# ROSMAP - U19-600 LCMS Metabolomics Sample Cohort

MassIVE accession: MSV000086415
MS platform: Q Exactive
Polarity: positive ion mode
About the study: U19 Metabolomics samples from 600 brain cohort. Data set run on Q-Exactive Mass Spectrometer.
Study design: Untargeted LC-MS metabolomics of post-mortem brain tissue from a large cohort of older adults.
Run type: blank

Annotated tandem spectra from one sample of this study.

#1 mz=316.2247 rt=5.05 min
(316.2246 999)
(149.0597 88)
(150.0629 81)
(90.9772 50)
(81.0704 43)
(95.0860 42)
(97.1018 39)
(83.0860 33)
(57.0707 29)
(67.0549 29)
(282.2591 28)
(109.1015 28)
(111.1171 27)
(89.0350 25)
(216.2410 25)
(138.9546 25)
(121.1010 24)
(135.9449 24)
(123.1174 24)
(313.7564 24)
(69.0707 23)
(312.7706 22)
Composition C18H31NNaO2+; not identified further. This ion alone may not settle the call.

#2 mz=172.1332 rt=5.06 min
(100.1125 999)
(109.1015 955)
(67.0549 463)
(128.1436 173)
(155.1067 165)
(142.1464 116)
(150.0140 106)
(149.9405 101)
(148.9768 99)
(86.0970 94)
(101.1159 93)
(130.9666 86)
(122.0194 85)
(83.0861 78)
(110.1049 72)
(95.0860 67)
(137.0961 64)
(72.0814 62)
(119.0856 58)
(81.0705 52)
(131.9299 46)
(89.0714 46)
Assigned ions: 155.1067 C9H15O2+, 109.1015 C8H13+, 83.0861 C6H11+, 67.0549 C5H7+. Composition C9H18NO2+; not identified further.

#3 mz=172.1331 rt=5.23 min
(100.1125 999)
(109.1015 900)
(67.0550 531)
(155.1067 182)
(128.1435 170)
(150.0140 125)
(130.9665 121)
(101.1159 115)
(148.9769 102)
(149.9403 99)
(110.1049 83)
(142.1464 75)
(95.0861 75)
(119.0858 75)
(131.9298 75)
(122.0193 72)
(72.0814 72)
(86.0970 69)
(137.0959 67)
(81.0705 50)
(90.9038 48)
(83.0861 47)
Peaks explained: 155.1067 C9H15O2+, 109.1015 C8H13+, 67.0550 C5H7+. Composition C9H18NO2+; not identified further.

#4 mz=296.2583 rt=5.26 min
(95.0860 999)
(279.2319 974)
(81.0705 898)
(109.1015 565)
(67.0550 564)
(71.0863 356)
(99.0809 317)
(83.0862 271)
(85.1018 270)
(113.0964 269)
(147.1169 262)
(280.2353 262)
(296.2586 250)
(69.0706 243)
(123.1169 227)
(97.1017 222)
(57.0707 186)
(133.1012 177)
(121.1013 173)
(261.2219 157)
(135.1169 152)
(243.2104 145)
Fragments: 279.2319 C18H31O2+, 109.1015 C8H13+, 95.0860 C7H11+, 81.0705 C6H9+. Composition C18H34NO2+; not identified further.

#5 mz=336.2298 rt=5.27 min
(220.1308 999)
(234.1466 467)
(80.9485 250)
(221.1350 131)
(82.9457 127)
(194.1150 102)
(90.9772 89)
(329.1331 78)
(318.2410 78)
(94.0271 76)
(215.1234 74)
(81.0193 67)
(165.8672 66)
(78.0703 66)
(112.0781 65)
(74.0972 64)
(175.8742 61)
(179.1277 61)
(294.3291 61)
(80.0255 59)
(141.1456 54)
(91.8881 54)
Not annotated.

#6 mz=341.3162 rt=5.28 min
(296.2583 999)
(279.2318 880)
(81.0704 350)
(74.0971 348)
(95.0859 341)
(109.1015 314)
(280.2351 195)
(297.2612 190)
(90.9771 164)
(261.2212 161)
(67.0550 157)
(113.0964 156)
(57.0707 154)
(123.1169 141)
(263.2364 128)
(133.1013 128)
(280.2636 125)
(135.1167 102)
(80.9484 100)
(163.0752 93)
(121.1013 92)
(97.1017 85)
Composition C20H41N2O2+; not identified further. This ion alone may not settle the call.

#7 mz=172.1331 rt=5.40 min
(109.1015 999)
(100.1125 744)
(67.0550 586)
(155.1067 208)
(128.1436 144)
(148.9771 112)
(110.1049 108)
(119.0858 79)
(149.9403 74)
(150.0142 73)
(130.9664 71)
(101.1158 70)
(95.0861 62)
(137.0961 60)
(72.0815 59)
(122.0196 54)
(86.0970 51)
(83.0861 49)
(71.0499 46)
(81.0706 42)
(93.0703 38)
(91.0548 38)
Main product ions: 109.1015 C8H13+, 67.0550 C5H7+. Composition C9H18NO2+; not identified further.

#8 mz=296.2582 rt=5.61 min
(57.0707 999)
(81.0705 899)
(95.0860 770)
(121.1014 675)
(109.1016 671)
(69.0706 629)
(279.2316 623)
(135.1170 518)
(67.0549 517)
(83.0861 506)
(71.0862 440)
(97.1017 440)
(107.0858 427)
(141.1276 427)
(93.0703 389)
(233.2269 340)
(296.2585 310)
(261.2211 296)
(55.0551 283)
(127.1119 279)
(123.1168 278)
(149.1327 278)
Assigned ions: 81.0705 C6H9+, 57.0707 C4H9+. Composition C18H34NO2+; not identified further.

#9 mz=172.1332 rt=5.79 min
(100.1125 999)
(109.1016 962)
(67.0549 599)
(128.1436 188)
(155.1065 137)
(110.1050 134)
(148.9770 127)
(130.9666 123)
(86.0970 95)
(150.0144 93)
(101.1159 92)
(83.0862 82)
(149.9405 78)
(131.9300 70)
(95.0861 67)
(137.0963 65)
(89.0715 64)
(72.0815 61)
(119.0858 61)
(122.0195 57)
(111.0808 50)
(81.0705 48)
Assigned ions: 155.1065 C9H15O2+, 137.0963 C9H13O+, 109.1016 C8H13+, 95.0861 C7H11+, 83.0862 C6H11+, 67.0549 C5H7+. Composition C9H18NO2+; not identified further.

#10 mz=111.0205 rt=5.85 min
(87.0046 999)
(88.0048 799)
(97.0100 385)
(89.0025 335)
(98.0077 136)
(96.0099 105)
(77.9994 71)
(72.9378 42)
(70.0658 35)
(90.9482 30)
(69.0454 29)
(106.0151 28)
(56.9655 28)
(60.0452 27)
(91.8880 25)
Unassigned.

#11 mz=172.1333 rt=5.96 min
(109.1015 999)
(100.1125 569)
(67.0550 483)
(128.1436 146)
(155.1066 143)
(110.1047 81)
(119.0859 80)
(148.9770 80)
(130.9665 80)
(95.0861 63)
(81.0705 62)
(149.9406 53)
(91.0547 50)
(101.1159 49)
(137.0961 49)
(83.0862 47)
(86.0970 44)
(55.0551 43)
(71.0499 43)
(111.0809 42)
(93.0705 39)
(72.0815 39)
Main product ions: 155.1066 C9H15O2+, 119.0859 C9H11+, 109.1015 C8H13+, 95.0861 C7H11+, 81.0705 C6H9+, 67.0550 C5H7+. Composition C9H18NO2+; not identified further.

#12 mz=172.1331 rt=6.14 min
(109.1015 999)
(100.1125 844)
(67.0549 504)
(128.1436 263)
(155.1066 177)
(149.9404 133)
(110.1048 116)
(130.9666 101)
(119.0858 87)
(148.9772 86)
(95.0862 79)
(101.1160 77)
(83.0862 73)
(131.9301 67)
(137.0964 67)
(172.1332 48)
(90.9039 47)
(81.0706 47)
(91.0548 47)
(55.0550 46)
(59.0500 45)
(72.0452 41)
Fragment formulas: 155.1066 C9H15O2+, 119.0858 C9H11+, 109.1015 C8H13+, 67.0549 C5H7+. Composition C9H18NO2+; not identified further.

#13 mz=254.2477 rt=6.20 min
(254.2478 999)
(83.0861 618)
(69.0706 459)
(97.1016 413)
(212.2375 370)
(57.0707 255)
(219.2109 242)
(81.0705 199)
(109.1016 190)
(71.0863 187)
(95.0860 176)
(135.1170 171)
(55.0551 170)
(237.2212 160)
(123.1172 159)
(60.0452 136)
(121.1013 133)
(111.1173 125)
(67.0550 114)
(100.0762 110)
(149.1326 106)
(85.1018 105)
Main product ions: 83.0861 C6H11+, 69.0706 C5H9+. Composition C16H32NO+; not identified further.

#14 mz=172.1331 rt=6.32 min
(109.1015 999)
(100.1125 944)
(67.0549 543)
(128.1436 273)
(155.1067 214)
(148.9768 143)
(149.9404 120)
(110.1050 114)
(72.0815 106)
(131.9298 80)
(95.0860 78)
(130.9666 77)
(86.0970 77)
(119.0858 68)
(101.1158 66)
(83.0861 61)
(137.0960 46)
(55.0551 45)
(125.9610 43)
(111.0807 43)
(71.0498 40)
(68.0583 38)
Peaks explained: 109.1015 C8H13+, 67.0549 C5H7+. Composition C9H18NO2+; not identified further.

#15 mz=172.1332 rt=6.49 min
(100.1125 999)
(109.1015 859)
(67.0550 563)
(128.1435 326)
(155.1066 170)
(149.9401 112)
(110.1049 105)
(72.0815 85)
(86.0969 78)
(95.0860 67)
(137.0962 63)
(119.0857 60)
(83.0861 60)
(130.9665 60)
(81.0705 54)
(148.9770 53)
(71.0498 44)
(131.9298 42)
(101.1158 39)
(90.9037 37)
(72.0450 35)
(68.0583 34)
Peaks explained: 155.1066 C9H15O2+, 109.1015 C8H13+, 67.0550 C5H7+. Composition C9H18NO2+; not identified further.

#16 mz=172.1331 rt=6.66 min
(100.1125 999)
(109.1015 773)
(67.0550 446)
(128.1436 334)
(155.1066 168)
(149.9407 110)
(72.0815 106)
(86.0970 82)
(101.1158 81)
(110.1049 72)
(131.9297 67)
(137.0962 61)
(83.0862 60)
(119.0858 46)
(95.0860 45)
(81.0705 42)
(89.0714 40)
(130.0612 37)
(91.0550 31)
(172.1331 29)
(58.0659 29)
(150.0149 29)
Fragment formulas: 155.1066 C9H15O2+, 109.1015 C8H13+, 67.0550 C5H7+. Composition C9H18NO2+; not identified further.

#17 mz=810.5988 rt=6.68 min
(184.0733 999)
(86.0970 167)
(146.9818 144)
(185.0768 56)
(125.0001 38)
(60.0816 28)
Fragments: 184.0733 C5H15NO4P+, 86.0970 C5H12N+. Likely formula C46H84NO8P ([M+H]+, ion C46H85NO8P+). Class: Glycerophospholipids.

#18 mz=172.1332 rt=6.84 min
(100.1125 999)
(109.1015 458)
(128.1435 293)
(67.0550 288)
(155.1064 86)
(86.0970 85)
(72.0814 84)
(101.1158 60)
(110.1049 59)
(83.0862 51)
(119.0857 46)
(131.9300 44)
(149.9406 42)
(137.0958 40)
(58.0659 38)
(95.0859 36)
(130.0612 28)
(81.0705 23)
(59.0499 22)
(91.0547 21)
Main product ions: 155.1064 C9H15O2+, 109.1015 C8H13+, 83.0862 C6H11+, 67.0550 C5H7+. Composition C9H18NO2+; not identified further.

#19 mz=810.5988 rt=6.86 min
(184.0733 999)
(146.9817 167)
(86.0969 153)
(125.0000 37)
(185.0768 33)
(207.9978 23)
Assigned ions: 184.0733 C5H15NO4P+, 86.0969 C5H12N+. Likely formula C46H84NO8P ([M+H]+, ion C46H85NO8P+). Class: Glycerophospholipids.

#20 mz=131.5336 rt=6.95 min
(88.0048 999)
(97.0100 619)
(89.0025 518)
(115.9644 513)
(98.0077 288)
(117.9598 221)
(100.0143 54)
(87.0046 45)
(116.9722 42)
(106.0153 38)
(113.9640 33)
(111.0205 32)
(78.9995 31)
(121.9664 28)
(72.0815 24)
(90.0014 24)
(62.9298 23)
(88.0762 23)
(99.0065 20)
Unknown.

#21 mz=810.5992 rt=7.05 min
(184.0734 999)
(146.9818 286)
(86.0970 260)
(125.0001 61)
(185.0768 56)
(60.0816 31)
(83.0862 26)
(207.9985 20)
Fragment formulas: 184.0734 C5H15NO4P+, 125.0001 C2H6O4P+, 86.0970 C5H12N+. Likely formula C46H84NO8P ([M+H]+, ion C46H85NO8P+). Class: Glycerophospholipids.

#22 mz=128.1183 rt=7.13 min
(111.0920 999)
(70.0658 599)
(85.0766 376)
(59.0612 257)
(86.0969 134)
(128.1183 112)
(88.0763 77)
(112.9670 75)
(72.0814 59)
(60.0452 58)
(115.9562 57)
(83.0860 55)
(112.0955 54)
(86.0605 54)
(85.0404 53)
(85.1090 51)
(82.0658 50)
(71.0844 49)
Fragments: 111.0920 C6H11N2+, 86.0969 C5H12N+, 85.0766 C4H9N2+, 72.0814 C4H10N+, 70.0658 C4H8N+, 59.0612 C2H7N2+. Composition C6H14N3+; not identified further.
Candidates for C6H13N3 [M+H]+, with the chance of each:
- 2-(2-methyl-4,5-dihydroimidazol-1-yl)ethanamine, CC1=NCCN1CCN: 0.10
- none of these: 0.90

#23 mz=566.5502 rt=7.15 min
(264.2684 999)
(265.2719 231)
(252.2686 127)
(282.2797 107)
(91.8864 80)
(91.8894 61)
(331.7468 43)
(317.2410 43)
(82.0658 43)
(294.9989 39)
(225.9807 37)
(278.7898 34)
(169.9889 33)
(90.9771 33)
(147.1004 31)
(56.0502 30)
Fragments: 282.2797 C18H36NO+, 264.2684 C18H34N+, 252.2686 C17H34N+, 82.0658 C5H8N+. Cer 18:1;O2/18:0, C36H71NO3, [M+H]+; ceramide by its class-specific fragments. Double-bond positions are not determined.

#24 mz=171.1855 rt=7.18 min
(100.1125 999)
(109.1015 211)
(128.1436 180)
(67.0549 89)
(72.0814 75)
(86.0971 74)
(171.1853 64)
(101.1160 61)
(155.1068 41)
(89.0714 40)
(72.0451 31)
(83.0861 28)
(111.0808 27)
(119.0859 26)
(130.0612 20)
Assigned ions: 128.1436 C8H18N+, 100.1125 C6H14N+. Likely formula C10H22N2 ([M+H]+, ion C10H23N2+).

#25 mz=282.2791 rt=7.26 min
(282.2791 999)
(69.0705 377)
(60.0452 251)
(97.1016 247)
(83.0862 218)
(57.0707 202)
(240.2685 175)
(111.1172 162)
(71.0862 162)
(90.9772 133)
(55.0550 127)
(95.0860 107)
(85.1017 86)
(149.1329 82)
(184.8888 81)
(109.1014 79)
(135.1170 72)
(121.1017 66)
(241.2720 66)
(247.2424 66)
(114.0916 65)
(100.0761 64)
Peaks explained: 240.2685 C16H34N+, 97.1016 C7H13+, 83.0862 C6H11+, 69.0705 C5H9+, 60.0452 C2H6NO+, 57.0707 C4H9+. Composition C18H36NO+; not identified further. May be an in-source fragment.
